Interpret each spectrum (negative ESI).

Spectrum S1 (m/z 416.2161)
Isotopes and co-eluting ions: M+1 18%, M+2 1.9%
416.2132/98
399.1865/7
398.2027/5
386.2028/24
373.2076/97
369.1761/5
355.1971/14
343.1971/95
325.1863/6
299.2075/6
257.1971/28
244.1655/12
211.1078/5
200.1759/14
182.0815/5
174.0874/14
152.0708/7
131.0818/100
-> Ion C17H30N5O7-, likely [M-H]- of C17H31N5O7; structure open. Likely class: Polypeptides. Confidence 0.98. It comes off at 6.1 min. Energy setting: 35.
Assigned peaks: m/z 131.0818 C5H11N2O2- | m/z 152.0708 C8H10NO2- | m/z 174.0874 C6H12N3O3- | m/z 182.0815 C9H12NO3- | m/z 200.1759 C10H22N3O- | m/z 211.1078 C10H15N2O3- | m/z 244.1655 C11H22N3O3- | m/z 257.1971 C12H25N4O2- | m/z 299.2075 C14H27N4O3- | m/z 325.1863 C15H25N4O4- (C2H5NO3 lost) | m/z 343.1971 C15H27N4O5- (C2H3NO2 lost) | m/z 355.1971 C16H27N4O5- (CH3NO2 lost) | m/z 369.1761 C16H25N4O6- (CH5NO lost) | m/z 373.2076 C16H29N4O6- (HNCO lost) | m/z 386.2028 C16H28N5O6- (CH2O lost) | m/z 398.2027 C17H28N5O6- (H2O lost) | m/z 399.1865 C17H27N4O7- (NH3 lost) | m/z 416.2132 C17H30N5O7- (precursor)

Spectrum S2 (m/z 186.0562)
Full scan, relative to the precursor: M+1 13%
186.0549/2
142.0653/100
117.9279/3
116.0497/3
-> Ion C11H8NO2-, likely [M-H]- of C11H9NO2; structure open. Likely class: Indoles and derivatives. Confidence 0.99. It comes off at 5.6 min. Energy setting: 35.
Candidates for C11H9NO2 [M-H]-, with the chance of each: Indoleacrylic acid, O=C(O)C=Cc1c[nH]c2ccccc12: 0.36 | none of these: 0.64
Assigned peaks: m/z 142.0653 C10H8N- (CO2 lost) | m/z 186.0549 C11H8NO2- (precursor)

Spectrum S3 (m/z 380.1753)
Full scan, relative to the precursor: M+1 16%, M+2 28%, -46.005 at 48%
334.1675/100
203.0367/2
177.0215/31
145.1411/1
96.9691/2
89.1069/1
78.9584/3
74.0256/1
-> The ion is C19H27ClN3O3-. Likely class: Quinolines and derivatives. Confidence 0.98. It comes off at 5.5 min. Energy setting: 35.
Assigned peaks: m/z 177.0215 C9H6ClN2- | m/z 334.1675 C18H25ClN3O- (CH2O2 lost)

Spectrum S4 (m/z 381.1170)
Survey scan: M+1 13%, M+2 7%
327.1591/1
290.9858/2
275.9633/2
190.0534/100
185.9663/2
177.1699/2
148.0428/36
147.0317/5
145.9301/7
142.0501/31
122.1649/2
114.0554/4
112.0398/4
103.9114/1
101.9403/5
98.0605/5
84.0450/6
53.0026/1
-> The ion is C14H25N2O6S2-. Likely class: Carboxylic acids and derivatives. Confidence 1.00. It comes off at 5.9 min. Energy setting: 35.
Assigned peaks: m/z 84.0450 C4H6NO- | m/z 98.0605 C5H8NO- | m/z 112.0398 C5H6NO2- | m/z 114.0554 C5H8NO2- | m/z 142.0501 C6H8NO3- | m/z 148.0428 C5H10NO2S- | m/z 190.0534 C7H12NO3S-

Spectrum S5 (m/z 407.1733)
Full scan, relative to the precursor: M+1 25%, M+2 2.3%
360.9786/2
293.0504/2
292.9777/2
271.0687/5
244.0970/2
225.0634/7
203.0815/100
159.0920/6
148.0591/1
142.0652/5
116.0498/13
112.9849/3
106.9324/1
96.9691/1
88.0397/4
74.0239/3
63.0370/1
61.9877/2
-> The ion is C22H23N4O4-. Confidence 0.99. It comes off at 5.5 min. Energy setting: 35.
Assigned peaks: m/z 116.0498 C8H6N- | m/z 142.0652 C10H8N- | m/z 159.0920 C10H11N2- | m/z 203.0815 C11H11N2O2-

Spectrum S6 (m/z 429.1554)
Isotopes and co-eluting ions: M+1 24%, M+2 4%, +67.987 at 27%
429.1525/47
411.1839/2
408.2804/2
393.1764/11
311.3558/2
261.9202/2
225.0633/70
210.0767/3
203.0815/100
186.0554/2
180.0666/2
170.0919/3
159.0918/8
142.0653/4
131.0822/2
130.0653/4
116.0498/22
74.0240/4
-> The ion is C22H22N4NaO4-. This ion alone may not settle the call. Confidence 0.97. It comes off at 5.5 min. Energy setting: 35.
Assigned peaks: m/z 74.0240 C2H4NO2- | m/z 116.0498 C8H6N- | m/z 130.0653 C9H8N- | m/z 159.0918 C10H11N2- | m/z 203.0815 C11H11N2O2- | m/z 225.0633 C11H10N2NaO2- | m/z 429.1525 C22H22N4NaO4- (precursor)

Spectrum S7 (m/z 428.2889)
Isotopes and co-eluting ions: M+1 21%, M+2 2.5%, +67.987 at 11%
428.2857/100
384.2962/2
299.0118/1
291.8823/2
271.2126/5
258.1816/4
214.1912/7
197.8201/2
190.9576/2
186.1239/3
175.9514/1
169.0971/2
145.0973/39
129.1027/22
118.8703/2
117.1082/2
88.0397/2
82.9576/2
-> Ion C20H38N5O5-, likely [M-H]- of C20H39N5O5; structure open. Likely class: Polypeptides. Confidence 0.97. It comes off at 5.8 min. Energy setting: 35.
Assigned peaks: m/z 88.0397 C3H6NO2- | m/z 129.1027 C6H13N2O- | m/z 145.0973 C6H13N2O2- | m/z 186.1239 C8H16N3O2- | m/z 214.1912 C11H24N3O- | m/z 258.1816 C12H24N3O3- | m/z 271.2126 C13H27N4O2- | m/z 384.2962 C19H38N5O3- (CO2 lost) | m/z 428.2857 C20H38N5O5- (precursor)

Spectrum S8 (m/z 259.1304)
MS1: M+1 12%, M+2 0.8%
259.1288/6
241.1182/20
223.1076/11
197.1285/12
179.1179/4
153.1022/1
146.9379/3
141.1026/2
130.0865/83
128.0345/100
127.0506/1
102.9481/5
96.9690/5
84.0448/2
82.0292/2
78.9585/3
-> The ion is C11H19N2O5-. Likely class: Carboxylic acids and derivatives. Confidence 1.00. It comes off at 6.1 min. Energy setting: 35.
Assigned peaks: m/z 128.0345 C5H6NO3- | m/z 130.0865 C6H12NO2- | m/z 197.1285 C10H17N2O2- (CH2O3 lost) | m/z 223.1076 C11H15N2O3- (2 H2O lost) | m/z 241.1182 C11H17N2O4- (H2O lost) | m/z 259.1288 C11H19N2O5- (precursor)

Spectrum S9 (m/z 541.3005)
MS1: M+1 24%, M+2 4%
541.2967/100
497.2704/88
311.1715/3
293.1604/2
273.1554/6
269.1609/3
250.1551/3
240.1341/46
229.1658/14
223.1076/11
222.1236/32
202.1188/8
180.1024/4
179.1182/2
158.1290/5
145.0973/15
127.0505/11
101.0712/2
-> Ion C24H41N6O8-, likely [M-H]- of C24H42N6O8; structure open. Likely class: Polypeptides. Confidence 0.99. It comes off at 5.6 min. Energy setting: 35.
Assigned peaks: m/z 127.0505 C5H7N2O2- | m/z 145.0973 C6H13N2O2- | m/z 158.1290 C7H16N3O- | m/z 180.1024 C10H14NO2- | m/z 202.1188 C8H16N3O3- | m/z 222.1236 C11H16N3O2- | m/z 223.1076 C11H15N2O3- | m/z 229.1658 C10H21N4O2- | m/z 240.1341 C11H18N3O3- | m/z 273.1554 C11H21N4O4- | m/z 497.2704 C22H37N6O7- (C2H4O lost) | m/z 541.2967 C24H41N6O8- (precursor)

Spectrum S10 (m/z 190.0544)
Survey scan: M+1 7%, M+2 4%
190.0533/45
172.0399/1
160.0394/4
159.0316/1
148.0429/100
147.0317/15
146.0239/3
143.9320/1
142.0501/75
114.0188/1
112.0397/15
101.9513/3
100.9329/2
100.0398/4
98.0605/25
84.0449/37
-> Level 2: N-acetyl-dl-methionine | C7H13NO3S | [M-H]- | OC(=O)C(CCSC)N=C(C)O. Class: Organic acids and derivatives > Carboxylic acids and derivatives. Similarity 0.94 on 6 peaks. It comes off at 5.9 min. Energy setting: 35.
Assigned peaks: m/z 84.0449 C4H6NO- | m/z 98.0605 C5H8NO- (C2H4O2S lost) | m/z 100.0398 C4H6NO2- (C3H6OS lost) | m/z 112.0397 C5H6NO2- (C2H6OS lost) | m/z 142.0501 C6H8NO3- (CH4S lost) | m/z 148.0429 C5H10NO2S- (C2H2O lost) | m/z 190.0533 C7H12NO3S- (precursor)

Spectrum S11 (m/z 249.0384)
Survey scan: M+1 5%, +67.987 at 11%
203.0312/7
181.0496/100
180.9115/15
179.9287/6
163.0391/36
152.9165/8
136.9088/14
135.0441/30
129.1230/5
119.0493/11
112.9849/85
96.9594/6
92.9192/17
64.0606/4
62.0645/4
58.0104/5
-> The ion is C10H10NaO6-. This ion alone may not settle the call. Confidence 0.98. It comes off at 5.8 min. Energy setting: 35.
Assigned peaks: m/z 112.9849 C2H2NaO4- | m/z 119.0493 C8H7O- | m/z 135.0441 C8H7O2- | m/z 163.0391 C9H7O3- (CH3NaO3 lost) | m/z 181.0496 C9H9O4- (CHNaO2 lost) | m/z 203.0312 C9H8NaO4- (CH2O2 lost)

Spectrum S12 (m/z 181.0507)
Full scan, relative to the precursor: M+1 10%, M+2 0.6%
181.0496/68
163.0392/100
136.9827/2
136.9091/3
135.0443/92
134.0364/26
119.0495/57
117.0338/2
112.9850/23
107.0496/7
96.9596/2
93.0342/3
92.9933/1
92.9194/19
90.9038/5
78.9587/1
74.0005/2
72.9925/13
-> [M-H]- of Hydroxyphenyllactic acid (C9H10O4); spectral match. OC(=O)C(O)Cc1ccc(O)cc1 The isomer 4-Hydroxyphenyllactic acid (CC(O)(C(=O)O)c1ccc(O)cc1) fits about as well. (Phenylpropanoids and polyketides > Phenylpropanoic acids). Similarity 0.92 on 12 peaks. Co-elutes with S11, which gives this ion as a fragment: possibly formed in the source. It comes off at 5.7 min. Energy setting: 35.
Assigned peaks: m/z 72.9925 C2HO3- | m/z 93.0342 C6H5O- (C3H4O3 lost) | m/z 107.0496 C7H7O- (C2H2O3 lost) | m/z 117.0338 C8H5O- (CH2O2 + H2O lost) | m/z 119.0495 C8H7O- (CH2O3 lost) | m/z 134.0364 C8H6O2-• | m/z 135.0443 C8H7O2- (CH2O2 lost) | m/z 163.0392 C9H7O3- (H2O lost) | m/z 181.0496 C9H9O4- (precursor)

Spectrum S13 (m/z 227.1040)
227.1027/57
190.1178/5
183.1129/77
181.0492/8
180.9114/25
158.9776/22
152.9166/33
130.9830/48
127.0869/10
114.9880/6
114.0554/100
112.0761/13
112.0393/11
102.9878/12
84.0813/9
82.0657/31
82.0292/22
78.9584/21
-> Ion C10H15N2O4-, likely [M-H]- of C10H16N2O4; structure open. Likely class: Carboxylic acids and derivatives. Confidence 0.98. It comes off at 5.7 min. Energy setting: 35.
Candidates for C10H16N2O4 [M-H]-, with the chance of each: Hydroxyprolyl-Proline, O=C(O)C1CCCN1C(=O)C1CC(O)CN1: 0.08 | Pyroglutamylvaline, CC(C)C(NC(=O)C1CCC(=O)N1)C(=O)O: 0.04 | none of these: 0.88
Assigned peaks: m/z 82.0292 C4H4NO- | m/z 82.0657 C5H8N- | m/z 84.0813 C5H10N- | m/z 112.0393 C5H6NO2- | m/z 112.0761 C6H10NO- | m/z 114.0554 C5H8NO2- | m/z 127.0869 C6H11N2O- | m/z 181.0492 C9H9O4- (CH6N2 lost) | m/z 183.1129 C9H15N2O2- (CO2 lost) | m/z 227.1027 C10H15N2O4- (precursor)

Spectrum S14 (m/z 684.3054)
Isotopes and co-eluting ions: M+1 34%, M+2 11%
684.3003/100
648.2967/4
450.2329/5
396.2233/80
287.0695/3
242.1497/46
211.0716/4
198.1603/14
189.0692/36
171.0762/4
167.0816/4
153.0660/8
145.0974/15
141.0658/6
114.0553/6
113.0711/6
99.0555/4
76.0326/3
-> Ion C29H46N7O10S-, likely [M-H]- of C29H47N7O10S; structure open. Likely class: Polypeptides. Confidence 0.92. It comes off at 6.0 min. Energy setting: 35.
Candidates for C29H47N7O10S [M-H]-, with the chance of each: CSCCC(NC(C)=O)C(=O)NC(CC(=O)O)C(=O)N1CCCC1C(=O)NCC(=O)N1CCCC1C(=O)NC(CCCCN)C(=O)O (in silico): 0.19 | none of these: 0.81
Assigned peaks: m/z 99.0555 C4H7N2O- | m/z 113.0711 C5H9N2O- | m/z 114.0553 C5H8NO2- | m/z 141.0658 C6H9N2O2- | m/z 145.0974 C6H13N2O2- | m/z 153.0660 C7H9N2O2- | m/z 167.0816 C8H11N2O2- | m/z 171.0762 C7H11N2O3- | m/z 198.1603 C10H20N3O- | m/z 242.1497 C11H20N3O3- | m/z 684.3003 C29H46N7O10S- (precursor)

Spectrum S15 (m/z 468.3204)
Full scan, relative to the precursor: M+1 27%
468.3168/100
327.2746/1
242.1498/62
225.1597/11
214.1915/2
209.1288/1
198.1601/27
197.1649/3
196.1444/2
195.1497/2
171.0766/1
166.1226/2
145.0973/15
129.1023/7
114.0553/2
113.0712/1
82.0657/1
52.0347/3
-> Ion C23H42N5O5-, likely [M-H]- of C23H43N5O5; structure open. Likely class: Polypeptides. Confidence 0.99. It comes off at 5.6 min. Energy setting: 35.
Candidates for C23H43N5O5 [M-H]-, with the chance of each: CCC(C)C(NC(=O)C(N)CC(C)C)C(=O)N1CCCC1C(=O)NC(CCCCN)C(=O)O (in silico): 0.04 | CCC(C)C(N)C(=O)NC(CC(C)C)C(=O)N1CCCC1C(=O)NC(CCCCN)C(=O)O (in silico): 0.03 | CCC(C)C(N)C(=O)NC(C(=O)N1CCCC1C(=O)NC(CCCCN)C(=O)O)C(C)CC (in silico): 0.03 | none of these: 0.90
Assigned peaks: m/z 129.1023 C6H13N2O- | m/z 145.0973 C6H13N2O2- | m/z 197.1649 C11H21N2O- | m/z 198.1601 C10H20N3O- | m/z 225.1597 C12H21N2O2- | m/z 242.1498 C11H20N3O3- | m/z 468.3168 C23H42N5O5- (precursor)

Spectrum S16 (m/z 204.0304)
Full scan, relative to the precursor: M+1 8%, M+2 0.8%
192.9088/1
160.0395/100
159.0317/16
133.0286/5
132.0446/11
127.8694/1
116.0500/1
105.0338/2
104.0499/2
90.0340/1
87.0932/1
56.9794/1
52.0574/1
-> Ion C10H6NO4-, likely [M-H]- of C10H7NO4; structure open. Confidence 0.99. It comes off at 6.0 min. Energy setting: 35.
Assigned peaks: m/z 132.0446 C8H6NO- (C2O3 lost) | m/z 133.0286 C8H5O2- (C2HNO2 lost) | m/z 159.0317 C9H5NO2-• | m/z 160.0395 C9H6NO2- (CO2 lost)

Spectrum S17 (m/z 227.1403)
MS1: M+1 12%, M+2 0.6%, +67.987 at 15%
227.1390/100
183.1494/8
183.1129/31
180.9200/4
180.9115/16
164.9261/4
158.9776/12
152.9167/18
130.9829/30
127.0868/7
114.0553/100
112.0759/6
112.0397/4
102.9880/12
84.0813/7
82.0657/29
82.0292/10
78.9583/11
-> The ion is C11H19N2O3-. Likely class: Carboxylic acids and derivatives. May be an in-source fragment. Confidence 1.00. It comes off at 5.6 min. Energy setting: 35.
Assigned peaks: m/z 82.0292 C4H4NO- | m/z 82.0657 C5H8N- | m/z 84.0813 C5H10N- | m/z 112.0759 C6H10NO- | m/z 114.0553 C5H8NO2- | m/z 127.0868 C6H11N2O- | m/z 183.1129 C9H15N2O2- (C2H4O lost) | m/z 183.1494 C10H19N2O- (CO2 lost) | m/z 227.1390 C11H19N2O3- (precursor)

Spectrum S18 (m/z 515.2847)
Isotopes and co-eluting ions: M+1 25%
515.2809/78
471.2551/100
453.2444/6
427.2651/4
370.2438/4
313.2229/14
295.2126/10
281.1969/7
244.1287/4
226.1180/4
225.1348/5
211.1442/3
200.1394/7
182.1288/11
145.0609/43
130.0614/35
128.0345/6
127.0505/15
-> Ion C22H39N6O8-, likely [M-H]- of C22H40N6O8; structure open. Likely class: Carboxylic acids and derivatives. Confidence 0.99. It comes off at 6.0 min. Energy setting: 35.
Assigned peaks: m/z 127.0505 C5H7N2O2- | m/z 128.0345 C5H6NO3- | m/z 130.0614 C4H8N3O2- | m/z 145.0609 C5H9N2O3- | m/z 182.1288 C9H16N3O- | m/z 200.1394 C9H18N3O2- | m/z 225.1348 C10H17N4O2- | m/z 226.1180 C10H16N3O3- | m/z 281.1969 C14H25N4O2- | m/z 295.2126 C15H27N4O2- | m/z 313.2229 C15H29N4O3- | m/z 427.2651 C19H35N6O5- (C3H4O3 lost) | m/z 453.2444 C20H33N6O6- (C2H6O2 lost) | m/z 471.2551 C20H35N6O7- (C2H4O lost) | m/z 515.2809 C22H39N6O8- (precursor)

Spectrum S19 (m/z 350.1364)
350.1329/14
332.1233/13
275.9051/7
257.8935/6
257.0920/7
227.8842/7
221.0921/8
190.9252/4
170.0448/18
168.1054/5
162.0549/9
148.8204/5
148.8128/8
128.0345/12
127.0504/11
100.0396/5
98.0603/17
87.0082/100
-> Ion C16H20N3O6-, likely [M-H]- of C16H21N3O6; structure open. Confidence 0.98. It comes off at 6.1 min. Energy setting: 35.
Candidates for C16H21N3O6 [M-H]-, with the chance of each: Glu-Phe-Gly, NC(CCC(=O)O)C(=O)NC(Cc1ccccc1)C(=O)NCC(=O)O: 0.13 | none of these: 0.87
Assigned peaks: m/z 87.0082 C3H3O3- | m/z 98.0603 C5H8NO- | m/z 100.0396 C4H6NO2- | m/z 127.0504 C5H7N2O2- | m/z 128.0345 C5H6NO3- | m/z 162.0549 C9H8NO2- | m/z 170.0448 C7H8NO4- | m/z 221.0921 C11H13N2O3- | m/z 257.0920 C14H13N2O3- (C2H7NO3 lost) | m/z 332.1233 C16H18N3O5- (H2O lost) | m/z 350.1329 C16H20N3O6- (precursor)

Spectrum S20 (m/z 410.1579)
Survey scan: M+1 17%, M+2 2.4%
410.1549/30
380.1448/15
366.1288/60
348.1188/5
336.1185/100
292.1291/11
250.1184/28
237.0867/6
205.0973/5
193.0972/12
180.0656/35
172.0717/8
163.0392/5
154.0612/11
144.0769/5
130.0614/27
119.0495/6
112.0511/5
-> The ion is C18H24N3O8-. Likely class: Polypeptides. Confidence 1.00. It comes off at 6.1 min. Energy setting: 35.
Assigned peaks: m/z 112.0511 C4H6N3O- | m/z 119.0495 C8H7O- | m/z 130.0614 C4H8N3O2- | m/z 144.0769 C5H10N3O2- | m/z 154.0612 C6H8N3O2- | m/z 163.0392 C9H7O3- | m/z 172.0717 C6H10N3O3- | m/z 180.0656 C9H10NO3- | m/z 193.0972 C10H13N2O2- | m/z 205.0973 C11H13N2O2- | m/z 237.0867 C11H13N2O4- | m/z 250.1184 C12H16N3O3- | m/z 292.1291 C14H18N3O4- | m/z 336.1185 C15H18N3O6- (C3H6O2 lost) | m/z 348.1188 C16H18N3O6- (C2H6O2 lost) | m/z 366.1288 C16H20N3O7- (C2H4O lost) | m/z 380.1448 C17H22N3O7- (CH2O lost) | m/z 410.1549 C18H24N3O8- (precursor)

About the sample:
Sample origin: Homo sapiens
MS platform: Thermo Fusion Tribrid Orbitrap
Preparation in this study: Biopsies (~5 mg) homogenised in 80% methanol, centrifuged, dried, reconstituted in 15% acetonitrile; reversed-phase UPLC CSH C18 on Orbitrap Fusion Tribrid, untargeted LC-MS.
Sample metadata: clinical group: ulcerative colitis; material: colon biopsy; treatment: before FMT-AID; chromatography: Reversed phase; ACQUITY UPLC CSH C18 (100 x 1 mm, 1.7 um); factor: Pre-FMT
Study: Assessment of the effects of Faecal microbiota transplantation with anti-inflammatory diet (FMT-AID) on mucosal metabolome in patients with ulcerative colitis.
